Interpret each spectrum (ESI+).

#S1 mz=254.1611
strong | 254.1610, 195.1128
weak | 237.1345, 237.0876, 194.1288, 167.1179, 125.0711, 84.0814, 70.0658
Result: Ion formula C11H20N5O2+; adduct and structure open. Likely class: Carboxylic acids and derivatives. Estimated probability 1.00. RT 0.3 min.
Annotated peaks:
- m/z 70.0658 C4H8N+
- m/z 125.0711 C6H9N2O+
- m/z 167.1179 C9H15N2O+ loss of C2H5N3O
- m/z 194.1288 C10H16N3O+ loss of CH4N2O
- m/z 195.1128 C10H15N2O2+ loss of CH5N3
- m/z 237.1345 C11H17N4O2+ loss of NH3
- m/z 254.1610 precursor

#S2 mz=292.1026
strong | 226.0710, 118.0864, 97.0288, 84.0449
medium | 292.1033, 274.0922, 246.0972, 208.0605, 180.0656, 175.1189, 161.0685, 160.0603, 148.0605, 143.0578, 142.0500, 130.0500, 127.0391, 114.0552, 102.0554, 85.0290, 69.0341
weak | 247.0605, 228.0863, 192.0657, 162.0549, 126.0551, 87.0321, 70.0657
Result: Ion formula C11H18NO8+; adduct and structure open. Likely class: Carboxylic acids and derivatives. Estimated probability 1.00. RT 0.3 min.
Annotated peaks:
- m/z 69.0341 C4H5O+
- m/z 70.0657 C4H8N+
- m/z 84.0449 C4H6NO+
- m/z 85.0290 C4H5O2+
- m/z 97.0288 C5H5O2+
- m/z 102.0554 C4H8NO2+
- m/z 114.0552 C5H8NO2+
- m/z 118.0864 C5H12NO2+
- m/z 126.0551 C6H8NO2+
- m/z 127.0391 C6H7O3+
- m/z 130.0500 C5H8NO3+
- m/z 142.0500 C6H8NO3+
- m/z 148.0605 C5H10NO4+
- m/z 160.0603 C6H10NO4+
- m/z 162.0549 C9H8NO2+
- m/z 180.0656 C9H10NO3+
- m/z 192.0657 C10H10NO3+
- m/z 208.0605 C10H10NO4+ loss of CH8O4
- m/z 226.0710 C10H12NO5+ loss of CH6O3
- m/z 228.0863 C10H14NO5+ loss of CH2O2 + H2O
- m/z 246.0972 C10H16NO6+ loss of CH2O2
- m/z 274.0922 C11H16NO7+ loss of H2O
- m/z 292.1033 precursor

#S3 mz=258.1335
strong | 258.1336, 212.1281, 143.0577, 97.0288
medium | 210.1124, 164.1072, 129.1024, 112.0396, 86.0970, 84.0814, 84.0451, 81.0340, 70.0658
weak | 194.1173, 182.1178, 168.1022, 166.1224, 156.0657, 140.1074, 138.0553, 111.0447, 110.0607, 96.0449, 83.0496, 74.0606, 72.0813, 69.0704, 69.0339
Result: Ion formula C12H20NO5+; adduct and structure open. Likely class: Carboxylic acids and derivatives. Estimated probability 0.99. RT 0.4 min.
Annotated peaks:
- m/z 69.0339 C4H5O+
- m/z 69.0704 C5H9+
- m/z 70.0658 C4H8N+
- m/z 72.0813 C4H10N+
- m/z 74.0606 C3H8NO+
- m/z 81.0340 C5H5O+
- m/z 83.0496 C5H7O+
- m/z 84.0451 C4H6NO+
- m/z 84.0814 C5H10N+
- m/z 86.0970 C5H12N+
- m/z 96.0449 C5H6NO+
- m/z 97.0288 C5H5O2+
- m/z 110.0607 C6H8NO+
- m/z 111.0447 C6H7O2+
- m/z 112.0396 C5H6NO2+
- m/z 138.0553 C7H8NO2+
- m/z 140.1074 C8H14NO+
- m/z 156.0657 C7H10NO3+
- m/z 164.1072 C10H14NO+ loss of C2H6O4
- m/z 166.1224 C10H16NO+ loss of C2H4O4
- m/z 168.1022 C9H14NO2+ loss of C3H6O3
- m/z 182.1178 C10H16NO2+ loss of C2H4O3
- m/z 194.1173 C11H16NO2+ loss of CH2O2 + H2O
- m/z 210.1124 C11H16NO3+ loss of CH4O2
- m/z 212.1281 C11H18NO3+ loss of CH2O2
- m/z 258.1336 precursor

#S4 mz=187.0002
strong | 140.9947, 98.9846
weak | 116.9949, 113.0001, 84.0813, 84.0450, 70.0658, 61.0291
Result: Putatively 3-phosphoglyceric acid (C3H7O7P, [M+H]+): O=C(O)C(O)COP(=O)(O)O The isomer 2-phosphoglyceric acid (O=C(O)C(CO)OP(=O)(O)O) fits about as well. Class: Organic oxygen compounds > Organooxygen compounds. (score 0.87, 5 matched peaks). RT 0.4 min.
Annotated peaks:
- m/z 61.0291 C2H5O2+
- m/z 98.9846 H4O4P+ loss of C3H4O3
- m/z 140.9947 C2H6O5P+ loss of CH2O2

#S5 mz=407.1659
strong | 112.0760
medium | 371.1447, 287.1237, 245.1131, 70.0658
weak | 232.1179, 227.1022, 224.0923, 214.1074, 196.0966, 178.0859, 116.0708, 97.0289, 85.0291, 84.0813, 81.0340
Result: C16H27N2O10+; most likely C16H26N2O10 as [M+H]+. No structure assigned. Estimated probability 0.76. RT 0.3 min.
Annotated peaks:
- m/z 70.0658 C4H8N+
- m/z 81.0340 C5H5O+
- m/z 84.0813 C5H10N+
- m/z 85.0291 C4H5O2+
- m/z 97.0289 C5H5O2+
- m/z 112.0760 C6H10NO+
- m/z 196.0966 C10H14NO3+
- m/z 214.1074 C10H16NO4+
- m/z 227.1022 C10H15N2O4+
- m/z 232.1179 C10H18NO5+
- m/z 245.1131 C10H17N2O5+
- m/z 287.1237 C12H19N2O6+
- m/z 371.1447 C16H23N2O8+ loss of 2 H2O
Possible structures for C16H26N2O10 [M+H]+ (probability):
- O=C(O)CCC(NC(=O)C1CCCN1CC1(O)OC(CO)C(O)C1O)C(=O)O (in silico), p=0.10
- O=C(O)CCC(NC(=O)C1CCCN1CC(=O)C(O)C(O)C(O)CO)C(=O)O (in silico), p=0.06
- not listed, p=0.84

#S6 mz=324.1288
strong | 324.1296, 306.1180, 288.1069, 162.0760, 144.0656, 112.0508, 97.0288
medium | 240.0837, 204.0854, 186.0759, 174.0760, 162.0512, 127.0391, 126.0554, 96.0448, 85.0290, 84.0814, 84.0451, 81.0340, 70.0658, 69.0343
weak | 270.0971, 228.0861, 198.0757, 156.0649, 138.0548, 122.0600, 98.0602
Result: Ion formula C12H22NO9+; adduct and structure open. Estimated probability 0.99. RT 0.3 min.
Annotated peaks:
- m/z 69.0343 C4H5O+
- m/z 70.0658 C4H8N+
- m/z 81.0340 C5H5O+
- m/z 84.0451 C4H6NO+
- m/z 84.0814 C5H10N+
- m/z 85.0290 C4H5O2+
- m/z 96.0448 C5H6NO+
- m/z 97.0288 C5H5O2+
- m/z 98.0602 C5H8NO+
- m/z 122.0600 C7H8NO+
- m/z 126.0554 C6H8NO2+
- m/z 127.0391 C6H7O3+
- m/z 138.0548 C7H8NO2+
- m/z 144.0656 C6H10NO3+
- m/z 156.0649 C7H10NO3+
- m/z 162.0760 C6H12NO4+
- m/z 174.0760 C7H12NO4+
- m/z 186.0759 C8H12NO4+
- m/z 198.0757 C9H12NO4+
- m/z 228.0861 C10H14NO5+ loss of C2H8O4
- m/z 270.0971 C12H16NO6+ loss of 3 H2O
- m/z 306.1180 C12H20NO8+ loss of H2O
- m/z 324.1296 precursor

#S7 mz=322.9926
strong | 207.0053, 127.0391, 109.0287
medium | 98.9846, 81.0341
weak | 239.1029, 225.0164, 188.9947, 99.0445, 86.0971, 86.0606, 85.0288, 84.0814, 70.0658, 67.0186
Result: Ion formula C6H13O11P2+; adduct and structure open. Likely class: Organooxygen compounds. Estimated probability 1.00. RT 0.4 min.
Annotated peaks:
- m/z 67.0186 C4H3O+
- m/z 81.0341 C5H5O+
- m/z 85.0288 C4H5O2+
- m/z 98.9846 H4O4P+
- m/z 99.0445 C5H7O2+
- m/z 109.0287 C6H5O2+
- m/z 127.0391 C6H7O3+
Possible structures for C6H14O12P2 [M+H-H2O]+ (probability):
- Fosfructose, O=P(O)(O)OCC1OC(O)(COP(=O)(O)O)C(O)C1O, p=0.30
- 1,6-di-O-phosphono-fructose, O=C(COP(=O)(O)O)C(O)C(O)C(O)COP(=O)(O)O, p=0.07
- not listed, p=0.63

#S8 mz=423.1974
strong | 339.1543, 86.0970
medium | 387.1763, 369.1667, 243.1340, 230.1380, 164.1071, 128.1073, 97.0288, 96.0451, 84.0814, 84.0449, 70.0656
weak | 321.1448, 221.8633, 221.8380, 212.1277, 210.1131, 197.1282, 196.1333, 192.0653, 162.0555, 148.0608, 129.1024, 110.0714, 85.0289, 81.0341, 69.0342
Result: C17H31N2O10+; most likely C17H30N2O10 as [M+H]+. No structure assigned. Likely class: Carboxylic acids and derivatives. Estimated probability 0.91. RT 0.4 min.
Annotated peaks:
- m/z 69.0342 C4H5O+
- m/z 70.0656 C4H8N+
- m/z 81.0341 C5H5O+
- m/z 84.0449 C4H6NO+
- m/z 84.0814 C5H10N+
- m/z 85.0289 C4H5O2+
- m/z 86.0970 C5H12N+
- m/z 96.0451 C5H6NO+
- m/z 97.0288 C5H5O2+
- m/z 128.1073 C7H14NO+
- m/z 129.1024 C6H13N2O+
- m/z 148.0608 C5H10NO4+
- m/z 162.0555 C9H8NO2+
- m/z 164.1071 C10H14NO+
- m/z 192.0653 C10H10NO3+
- m/z 196.1333 C11H18NO2+
- m/z 197.1282 C10H17N2O2+
- m/z 210.1131 C11H16NO3+
- m/z 212.1277 C11H18NO3+
- m/z 243.1340 C11H19N2O4+
- m/z 321.1448 C16H21N2O5+
- m/z 369.1667 C17H25N2O7+ loss of 3 H2O
- m/z 387.1763 C17H27N2O8+ loss of 2 H2O
Possible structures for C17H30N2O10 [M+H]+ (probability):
- N-Fructosyl isoleucylglutamate, CCC(C)C(NCC1(O)OCC(O)C(O)C1O)C(=O)NC(CCC(=O)O)C(=O)O, p=0.14
- CC(C)CC(NCC(=O)C(O)C(O)C(O)CO)C(=O)NC(CCC(=O)O)C(=O)O (in silico), p=0.10
- not listed, p=0.76

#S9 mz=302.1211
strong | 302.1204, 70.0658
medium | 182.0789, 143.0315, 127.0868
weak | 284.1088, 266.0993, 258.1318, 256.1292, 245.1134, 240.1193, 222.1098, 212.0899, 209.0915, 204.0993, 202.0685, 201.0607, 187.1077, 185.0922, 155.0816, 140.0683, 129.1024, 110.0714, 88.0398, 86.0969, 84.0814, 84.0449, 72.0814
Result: C11H21NNaO7+; most likely C11H21NO7 as [M+Na]+. No structure assigned. Estimated probability 0.97. RT 0.3 min.
Annotated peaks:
- m/z 70.0658 C4H8N+
- m/z 72.0814 C4H10N+
- m/z 84.0449 C4H6NO+
- m/z 84.0814 C5H10N+
- m/z 86.0969 C5H12N+
- m/z 140.0683 C5H11NNaO2+
- m/z 143.0315 C4H8NaO4+
- m/z 182.0789 C7H13NNaO3+
- m/z 202.0685 C6H13NNaO5+
- m/z 222.1098 C10H17NNaO3+ loss of CH4O4
- m/z 302.1204 precursor

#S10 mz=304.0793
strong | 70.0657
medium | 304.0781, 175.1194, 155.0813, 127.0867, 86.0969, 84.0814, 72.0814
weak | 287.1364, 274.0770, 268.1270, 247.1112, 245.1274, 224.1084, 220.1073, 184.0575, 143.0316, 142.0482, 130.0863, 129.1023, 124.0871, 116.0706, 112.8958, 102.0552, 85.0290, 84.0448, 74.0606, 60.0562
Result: Ion formula C13H15NNaO6+; adduct and structure open. This ion alone may not settle the call. Estimated probability 0.95. RT 0.3 min.
Annotated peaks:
- m/z 70.0657 C4H8N+
- m/z 72.0814 C4H10N+
- m/z 74.0606 C3H8NO+
- m/z 84.0448 C4H6NO+
- m/z 84.0814 C5H10N+
- m/z 85.0290 C4H5O2+
- m/z 86.0969 C5H12N+
- m/z 102.0552 C4H8NO2+
- m/z 116.0706 C5H10NO2+
- m/z 130.0863 C6H12NO2+
- m/z 142.0482 C4H9NNaO3+
- m/z 143.0316 C4H8NaO4+
- m/z 184.0575 C6H11NNaO4+
- m/z 304.0781 precursor

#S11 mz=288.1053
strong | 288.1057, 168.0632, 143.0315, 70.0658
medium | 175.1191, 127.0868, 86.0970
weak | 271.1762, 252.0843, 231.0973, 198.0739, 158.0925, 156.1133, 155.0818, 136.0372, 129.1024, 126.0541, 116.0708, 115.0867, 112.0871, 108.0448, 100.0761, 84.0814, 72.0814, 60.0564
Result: C10H19NNaO7+; most likely C10H19NO7 as [M+Na]+. No structure assigned. Estimated probability 0.98. RT 0.3 min.
Annotated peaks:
- m/z 70.0658 C4H8N+
- m/z 72.0814 C4H10N+
- m/z 84.0814 C5H10N+
- m/z 86.0970 C5H12N+
- m/z 100.0761 C5H10NO+
- m/z 108.0448 C6H6NO+
- m/z 116.0708 C5H10NO2+
- m/z 143.0315 C4H8NaO4+
- m/z 168.0632 C6H11NNaO3+
- m/z 198.0739 C7H13NNaO4+ loss of C3H6O3
- m/z 288.1057 precursor
Possible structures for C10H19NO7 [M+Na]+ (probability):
- O=CC(NCCCC(=O)O)C(O)C(O)C(O)CO (in silico), p=0.11
- COC(=O)C(C)NC(C=O)C(O)C(O)C(O)CO (in silico), p=0.04
- not listed, p=0.85

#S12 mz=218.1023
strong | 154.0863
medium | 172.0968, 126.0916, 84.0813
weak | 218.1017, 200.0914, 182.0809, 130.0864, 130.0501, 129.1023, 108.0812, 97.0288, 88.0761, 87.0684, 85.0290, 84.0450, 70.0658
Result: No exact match. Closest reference: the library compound, CC(NC(CCC(=O)O)C(=O)O)C(=O)O ([M+H]+ 220.0816), shifted by -1.9793 (+CH2 -O). Formula C9H15NO5, [M+H]+. The formula is firmer than the structure. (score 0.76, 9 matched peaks). RT 0.4 min.
Annotated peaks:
- m/z 84.0450 C4H6NO+
- m/z 85.0290 C4H5O2+
- m/z 88.0761 C4H10NO+
- m/z 108.0812 C7H10N+
- m/z 126.0916 C7H12NO+ loss of C2H4O4
- m/z 154.0863 C8H12NO2+ loss of CH2O2 + H2O
- m/z 172.0968 C8H14NO3+ loss of CH2O2
- m/z 182.0809 C9H12NO3+ loss of 2 H2O
- m/z 200.0914 C9H14NO4+ loss of H2O
- m/z 218.1017 precursor

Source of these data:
The study covers: Botrytis cinerea, Bacillus subtilis
Instrument: Q Exactive HF
Method: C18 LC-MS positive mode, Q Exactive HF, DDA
Study: Botrytis-Bacillus - Interaction
Keywords: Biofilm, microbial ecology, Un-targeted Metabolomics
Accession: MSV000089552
